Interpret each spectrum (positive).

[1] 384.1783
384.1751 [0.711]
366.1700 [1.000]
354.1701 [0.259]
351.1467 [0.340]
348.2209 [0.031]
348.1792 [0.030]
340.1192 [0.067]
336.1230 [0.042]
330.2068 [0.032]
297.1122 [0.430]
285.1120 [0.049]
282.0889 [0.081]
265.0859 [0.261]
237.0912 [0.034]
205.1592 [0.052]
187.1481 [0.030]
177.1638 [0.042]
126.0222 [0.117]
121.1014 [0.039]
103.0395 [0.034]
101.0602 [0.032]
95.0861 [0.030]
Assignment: No annotation. Retention 4.2 min.

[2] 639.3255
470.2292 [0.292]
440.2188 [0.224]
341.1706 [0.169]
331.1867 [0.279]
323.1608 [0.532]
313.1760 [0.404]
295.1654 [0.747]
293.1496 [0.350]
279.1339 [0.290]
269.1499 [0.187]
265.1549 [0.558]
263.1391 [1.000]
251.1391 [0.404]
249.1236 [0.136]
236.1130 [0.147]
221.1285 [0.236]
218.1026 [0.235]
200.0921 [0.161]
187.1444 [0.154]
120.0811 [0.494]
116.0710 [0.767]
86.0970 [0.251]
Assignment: Ion C30H47N4O11+, likely [M+H]+ of C30H46N4O11; structure open. Class: Carboxylic acids and derivatives. Retention 4.2 min.
Peak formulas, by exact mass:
- m/z 470.2292 C27H34O7+•
- m/z 440.2188 C26H32O6+•
- m/z 341.1706 C16H25N2O6+
- m/z 331.1867 C15H27N2O6+
- m/z 323.1608 C16H23N2O5+
- m/z 313.1760 C15H25N2O5+
- m/z 295.1654 C15H23N2O4+
- m/z 293.1496 C15H21N2O4+
- m/z 279.1339 C14H19N2O4+
- m/z 269.1499 C13H21N2O4+
- m/z 265.1549 C14H21N2O3+
- m/z 263.1391 C14H19N2O3+
- m/z 251.1391 C13H19N2O3+
- m/z 249.1236 C13H17N2O3+
- m/z 236.1130 C9H18NO6+
- m/z 221.1285 C12H17N2O2+
- m/z 218.1026 C9H16NO5+
- m/z 200.0921 C9H14NO4+
- m/z 187.1444 C9H19N2O2+
- m/z 120.0811 C8H10N+
- m/z 116.0710 C5H10NO2+
- m/z 86.0970 C5H12N+
Ranked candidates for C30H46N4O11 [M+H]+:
- CC(C)CC(NC(=O)C(NCC(=O)C(O)C(O)C(O)CO)C(C)O)C(=O)NC(Cc1ccccc1)C(=O)N1CCCC1C(=O)O (in silico): 18%
- none of these: 82%

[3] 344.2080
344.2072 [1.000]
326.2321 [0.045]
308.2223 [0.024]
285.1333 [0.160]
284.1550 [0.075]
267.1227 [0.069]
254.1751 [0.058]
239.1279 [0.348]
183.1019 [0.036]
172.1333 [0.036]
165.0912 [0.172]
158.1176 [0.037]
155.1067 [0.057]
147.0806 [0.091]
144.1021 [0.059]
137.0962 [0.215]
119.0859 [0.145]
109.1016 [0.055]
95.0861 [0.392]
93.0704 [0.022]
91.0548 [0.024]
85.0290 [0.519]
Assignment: Fragments are those of a acylcarnitine. Mass fits CAR 10:2;O2, C17H29NO6, as [M+H]+. The places of the oxygens and of any double bond are not determined. Retention 4.2 min.
Peak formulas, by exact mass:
- m/z 344.2072 C17H30NO6+ precursor
- m/z 285.1333 C14H21O6+ loss of C3H9N
- m/z 267.1227 C14H19O5+ loss of C3H11NO
- m/z 254.1751 C14H24NO3+ loss of C3H6O3
- m/z 239.1279 C13H19O4+ loss of C4H11NO2
- m/z 183.1019 C10H15O3+ loss of C7H15NO3
- m/z 172.1333 C9H18NO2+ loss of C8H12O4
- m/z 165.0912 C10H13O2+ loss of C7H17NO4
- m/z 158.1176 C8H16NO2+ loss of C9H14O4
- m/z 155.1067 C9H15O2+ loss of C8H15NO4
- m/z 147.0806 C10H11O+ loss of C7H19NO5
- m/z 144.1021 C7H14NO2+
- m/z 137.0962 C9H13O+
- m/z 119.0859 C9H11+
- m/z 109.1016 C8H13+
- m/z 95.0861 C7H11+
- m/z 93.0704 C7H9+
- m/z 91.0548 C7H7+
- m/z 85.0290 C4H5O2+

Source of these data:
Species: Mus musculus
Instrument: Q Exactive
Preparation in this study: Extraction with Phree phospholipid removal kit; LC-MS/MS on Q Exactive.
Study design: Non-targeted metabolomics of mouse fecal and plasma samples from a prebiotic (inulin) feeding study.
Extract: Phree phospholipid removal kit
Treatment: inulin prebiotic
Data set: Plasma and Fecal Samples
